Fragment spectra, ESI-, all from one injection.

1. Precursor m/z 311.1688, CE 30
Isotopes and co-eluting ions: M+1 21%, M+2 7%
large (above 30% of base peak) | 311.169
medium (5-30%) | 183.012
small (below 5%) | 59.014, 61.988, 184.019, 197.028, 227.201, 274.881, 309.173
Likely formula C17H28O3S ([M-H]-, ion C17H27O3S-). Likely class: Benzene and substituted derivatives. Observed at 690 s.
Annotated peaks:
  59.014 C2H3O2-
  183.012 C8H7O3S- loss of C9H20
  184.019 C8H8O3S-•
  197.028 C9H9O3S- loss of C8H18
  311.169 C17H27O3S- precursor
Ranked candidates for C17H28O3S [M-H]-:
  4-undecan-3-ylbenzenesulfonic acid, CCCCCCCCC(CC)c1ccc(S(=O)(=O)O)cc1: 0.13
  4-undecan-6-ylbenzenesulfonic acid, CCCCCC(CCCCC)c1ccc(S(=O)(=O)O)cc1: 0.11
  C11-LAS, CCCCCCC(CCCC)c1ccc(S(=O)(=O)O)cc1: 0.07
  4-undecan-2-ylbenzenesulfonic acid, CCCCCCCCCC(C)c1ccc(S(=O)(=O)O)cc1: 0.07
  none of these: 0.62

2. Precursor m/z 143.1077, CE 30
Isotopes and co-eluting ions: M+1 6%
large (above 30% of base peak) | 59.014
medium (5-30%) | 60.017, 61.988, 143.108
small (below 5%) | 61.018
The ion is C8H15O2-. Observed at 675 s.
Annotated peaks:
  59.014 C2H3O2- loss of C6H12
  143.108 C8H15O2- precursor

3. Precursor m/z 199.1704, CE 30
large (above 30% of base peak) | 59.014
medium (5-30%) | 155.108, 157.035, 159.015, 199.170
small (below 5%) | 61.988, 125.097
Likely formula C12H24O2 ([M-H]-, ion C12H23O2-). Observed at 685 s.
Annotated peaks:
  59.014 C2H3O2- loss of C10H20
  155.108 C9H15O2- loss of C3H8
  199.170 C12H23O2- precursor
Ranked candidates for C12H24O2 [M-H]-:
  Decyl acetate, CCCCCCCCCCOC(C)=O: 0.30
  Methyl undecanoate, CCCCCCCCCCC(=O)OC: 0.05
  Ethyl decanoate, CCCCCCCCCC(=O)OCC: 0.04
  Octyl isobutyrate, CCCCCCCCOC(=O)C(C)C: 0.03
  none of these: 0.58

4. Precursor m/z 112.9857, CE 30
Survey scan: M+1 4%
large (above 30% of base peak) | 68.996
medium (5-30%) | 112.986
Likely formula C2HF3O2 ([M-H]-, ion C2F3O2-). Likely class: Carboxylic acids and derivatives. Observed at 669 s.
Annotated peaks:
  68.996 CF3- loss of CO2
  112.986 C2F3O2- precursor
Ranked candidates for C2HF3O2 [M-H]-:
  Trifluoroacetic acid, O=C(O)C(F)(F)F: 0.48
  2,2-difluoro-2-hydroxyacetyl fluoride, O=C(F)C(O)(F)F: 0.10
  difluoromethyl carbonofluoridate, O=C(F)OC(F)F: 0.06
  none of these: 0.36

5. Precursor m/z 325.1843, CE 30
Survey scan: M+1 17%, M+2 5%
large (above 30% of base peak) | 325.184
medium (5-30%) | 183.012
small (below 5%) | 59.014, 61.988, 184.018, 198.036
The ion is C18H29O3S-. Observed at 673 s.
Annotated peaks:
  59.014 C2H3O2-
  183.012 C8H7O3S- loss of C10H22
  325.184 C18H29O3S- precursor

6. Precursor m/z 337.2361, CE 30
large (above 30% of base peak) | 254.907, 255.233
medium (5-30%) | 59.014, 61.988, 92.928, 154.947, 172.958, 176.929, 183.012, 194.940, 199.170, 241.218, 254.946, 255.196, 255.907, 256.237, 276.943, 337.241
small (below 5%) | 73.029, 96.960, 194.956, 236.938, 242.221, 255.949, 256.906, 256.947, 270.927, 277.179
The ion is C18H34NaO4-. This ion alone may not settle the call. Observed at 671 s.
Annotated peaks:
  59.014 C2H3O2-
  199.170 C12H23O2- loss of C6H11NaO2
  241.218 C15H29O2- loss of C3H5NaO2
  255.196 C15H27O3- loss of C3H7NaO
  255.233 C16H31O2- loss of C2H3NaO2

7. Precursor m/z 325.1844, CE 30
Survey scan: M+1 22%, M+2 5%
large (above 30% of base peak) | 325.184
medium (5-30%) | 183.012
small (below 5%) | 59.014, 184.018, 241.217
Likely formula C18H30O3S ([M-H]-, ion C18H29O3S-). Likely class: Benzene and substituted derivatives. Observed at 662 s.
Annotated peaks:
  59.014 C2H3O2-
  183.012 C8H7O3S- loss of C10H22
  325.184 C18H29O3S- precursor
Ranked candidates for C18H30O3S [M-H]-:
  4-dodecan-3-ylbenzenesulfonic acid, CCCCCCCCCC(CC)c1ccc(S(=O)(=O)O)cc1: 0.17
  4-dodecan-2-ylbenzenesulfonic acid, CCCCCCCCCCC(C)c1ccc(S(=O)(=O)O)cc1: 0.11
  Dodecylbenzenesulfonic acid, CCCCCCCCCCCCc1ccc(S(=O)(=O)O)cc1: 0.11
  4-dodecan-4-ylbenzenesulfonic acid, CCCCCCCCC(CCC)c1ccc(S(=O)(=O)O)cc1: 0.04
  4-dodecan-5-ylbenzenesulfonic acid, CCCCCCCC(CCCC)c1ccc(S(=O)(=O)O)cc1: 0.03
  none of these: 0.54

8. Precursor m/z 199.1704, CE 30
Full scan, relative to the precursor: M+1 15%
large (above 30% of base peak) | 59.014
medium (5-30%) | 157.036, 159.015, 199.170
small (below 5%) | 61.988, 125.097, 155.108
Likely formula C12H24O2 ([M-H]-, ion C12H23O2-). Observed at 674 s.
Annotated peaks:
  59.014 C2H3O2- loss of C10H20
  155.108 C9H15O2- loss of C3H8
  199.170 C12H23O2- precursor
Ranked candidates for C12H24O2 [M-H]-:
  Decyl acetate, CCCCCCCCCCOC(C)=O: 0.30
  Methyl undecanoate, CCCCCCCCCCC(=O)OC: 0.05
  Ethyl decanoate, CCCCCCCCCC(=O)OCC: 0.04
  Octyl isobutyrate, CCCCCCCCOC(=O)C(C)C: 0.03
  none of these: 0.58

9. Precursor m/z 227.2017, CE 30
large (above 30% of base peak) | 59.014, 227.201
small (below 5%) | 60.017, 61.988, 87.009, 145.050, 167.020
Likely formula C14H28O2 ([M-H]-, ion C14H27O2-). Likely class: Fatty Acyls. Observed at 685 s.
Annotated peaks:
  59.014 C2H3O2- loss of C12H24
  227.201 C14H27O2- precursor
Ranked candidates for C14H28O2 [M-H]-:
  Dodecyl acetate, CCCCCCCCCCCCOC(C)=O: 0.45
  none of these: 0.55

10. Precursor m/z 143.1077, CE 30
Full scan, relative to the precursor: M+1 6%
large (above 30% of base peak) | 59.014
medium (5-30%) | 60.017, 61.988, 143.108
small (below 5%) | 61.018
The ion is C8H15O2-. Observed at 686 s.
Annotated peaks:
  59.014 C2H3O2- loss of C6H12
  143.108 C8H15O2- precursor

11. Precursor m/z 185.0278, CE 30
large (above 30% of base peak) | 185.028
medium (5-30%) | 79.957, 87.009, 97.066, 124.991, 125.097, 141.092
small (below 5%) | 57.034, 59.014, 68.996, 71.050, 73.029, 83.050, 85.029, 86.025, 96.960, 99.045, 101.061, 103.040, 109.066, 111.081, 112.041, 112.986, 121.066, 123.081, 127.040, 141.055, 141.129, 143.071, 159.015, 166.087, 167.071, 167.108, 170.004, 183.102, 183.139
Likely formula C8H10O3S ([M-H]-, ion C8H9O3S-). Likely class: Benzene and substituted derivatives. Observed at 679 s.
Annotated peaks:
  57.034 C3H5O- loss of C5H4O2S
  59.014 C2H3O2- loss of C6H6OS
  73.029 C3H5O2- loss of C5H4OS
  83.050 C5H7O- loss of C3H2O2S
  85.029 C4H5O2- loss of C4H4OS
  87.009 C3H3O3- loss of C5H6S
  97.066 C6H9O- loss of C2O2S
  99.045 C5H7O2- loss of C3H2OS
  103.040 C4H7O3- loss of C4H2S
  109.066 C7H9O- loss of CO2S
  121.066 C8H9O- loss of O2S
  127.040 C6H7O3- loss of C2H2S
  141.055 C7H9O3- loss of CS
  185.028 C8H9O3S- precursor
Ranked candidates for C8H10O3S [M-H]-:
  4-ethylphenylsulfonic acid, CCc1ccc(S(=O)(=O)O)cc1: 0.10
  2,4-Dimethylbenzenesulfonic acid, Cc1ccc(S(=O)(=O)O)c(C)c1: 0.04
  none of these: 0.86

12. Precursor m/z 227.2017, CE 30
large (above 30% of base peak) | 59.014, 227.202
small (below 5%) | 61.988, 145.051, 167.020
Likely formula C14H28O2 ([M-H]-, ion C14H27O2-). Likely class: Fatty Acyls. Observed at 664 s.
Annotated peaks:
  59.014 C2H3O2- loss of C12H24
  227.202 C14H27O2- precursor
Ranked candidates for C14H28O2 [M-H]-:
  Dodecyl acetate, CCCCCCCCCCCCOC(C)=O: 0.45
  none of these: 0.55

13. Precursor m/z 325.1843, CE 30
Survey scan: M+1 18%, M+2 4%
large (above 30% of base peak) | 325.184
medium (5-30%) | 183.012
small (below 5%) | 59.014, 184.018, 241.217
Likely formula C18H30O3S ([M-H]-, ion C18H29O3S-). Likely class: Benzene and substituted derivatives. Observed at 684 s.
Annotated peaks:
  59.014 C2H3O2-
  183.012 C8H7O3S- loss of C10H22
  325.184 C18H29O3S- precursor
Ranked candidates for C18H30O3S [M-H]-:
  4-dodecan-3-ylbenzenesulfonic acid, CCCCCCCCCC(CC)c1ccc(S(=O)(=O)O)cc1: 0.17
  4-dodecan-2-ylbenzenesulfonic acid, CCCCCCCCCCC(C)c1ccc(S(=O)(=O)O)cc1: 0.11
  Dodecylbenzenesulfonic acid, CCCCCCCCCCCCc1ccc(S(=O)(=O)O)cc1: 0.11
  4-dodecan-4-ylbenzenesulfonic acid, CCCCCCCCC(CCC)c1ccc(S(=O)(=O)O)cc1: 0.04
  4-dodecan-5-ylbenzenesulfonic acid, CCCCCCCC(CCCC)c1ccc(S(=O)(=O)O)cc1: 0.03
  none of these: 0.54

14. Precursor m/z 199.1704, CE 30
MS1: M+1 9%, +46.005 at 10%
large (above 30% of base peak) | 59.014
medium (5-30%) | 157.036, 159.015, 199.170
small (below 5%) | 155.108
Likely formula C12H24O2 ([M-H]-, ion C12H23O2-). Observed at 662 s.
Annotated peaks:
  59.014 C2H3O2- loss of C10H20
  199.170 C12H23O2- precursor
Ranked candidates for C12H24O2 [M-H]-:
  Decyl acetate, CCCCCCCCCCOC(C)=O: 0.30
  Methyl undecanoate, CCCCCCCCCCC(=O)OC: 0.05
  Ethyl decanoate, CCCCCCCCCC(=O)OCC: 0.04
  Octyl isobutyrate, CCCCCCCCOC(=O)C(C)C: 0.03
  none of these: 0.58

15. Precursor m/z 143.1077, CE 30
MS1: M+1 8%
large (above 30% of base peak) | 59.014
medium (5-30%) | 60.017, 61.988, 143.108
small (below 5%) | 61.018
The ion is C8H15O2-. Observed at 665 s.
Annotated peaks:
  59.014 C2H3O2- loss of C6H12
  143.108 C8H15O2- precursor

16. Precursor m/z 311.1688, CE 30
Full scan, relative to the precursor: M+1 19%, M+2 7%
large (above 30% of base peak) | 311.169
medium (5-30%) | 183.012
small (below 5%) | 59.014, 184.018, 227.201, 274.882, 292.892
Likely formula C17H28O3S ([M-H]-, ion C17H27O3S-). Likely class: Benzene and substituted derivatives. Observed at 679 s.
Annotated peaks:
  59.014 C2H3O2-
  183.012 C8H7O3S- loss of C9H20
  311.169 C17H27O3S- precursor
Ranked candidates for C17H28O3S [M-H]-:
  4-undecan-2-ylbenzenesulfonic acid, CCCCCCCCCC(C)c1ccc(S(=O)(=O)O)cc1: 0.08
  4-undecan-3-ylbenzenesulfonic acid, CCCCCCCCC(CC)c1ccc(S(=O)(=O)O)cc1: 0.06
  none of these: 0.86

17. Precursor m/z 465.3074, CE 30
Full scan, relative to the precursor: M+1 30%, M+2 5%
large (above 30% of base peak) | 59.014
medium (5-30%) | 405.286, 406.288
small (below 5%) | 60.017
Precursor ion composition C23H45O9-; no structure assigned. Observed at 676 s.
Annotated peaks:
  59.014 C2H3O2-
  405.286 C21H41O7- loss of C2H4O2

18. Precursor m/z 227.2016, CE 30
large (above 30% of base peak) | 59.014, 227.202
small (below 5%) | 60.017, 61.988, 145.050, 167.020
Likely formula C14H28O2 ([M-H]-, ion C14H27O2-). Likely class: Fatty Acyls. Observed at 675 s.
Annotated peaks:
  59.014 C2H3O2- loss of C12H24
  227.202 C14H27O2- precursor
Ranked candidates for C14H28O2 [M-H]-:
  Dodecyl acetate, CCCCCCCCCCCCOC(C)=O: 0.45
  none of these: 0.55

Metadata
Organism: Homo sapiens
Acquired on: Thermo Q Exactive Orbitrap
Preparation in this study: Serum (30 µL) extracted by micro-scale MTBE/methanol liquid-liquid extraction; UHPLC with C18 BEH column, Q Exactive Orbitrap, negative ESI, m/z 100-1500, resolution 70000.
Run details: material: blood serum; clinical group: healthy control; sample source: Blood serum; chromatography: Reversed phase; ACQUITY UPLC BEH C18 (50 x 2.1 mm, 1.7 µm); treatment: C
Project: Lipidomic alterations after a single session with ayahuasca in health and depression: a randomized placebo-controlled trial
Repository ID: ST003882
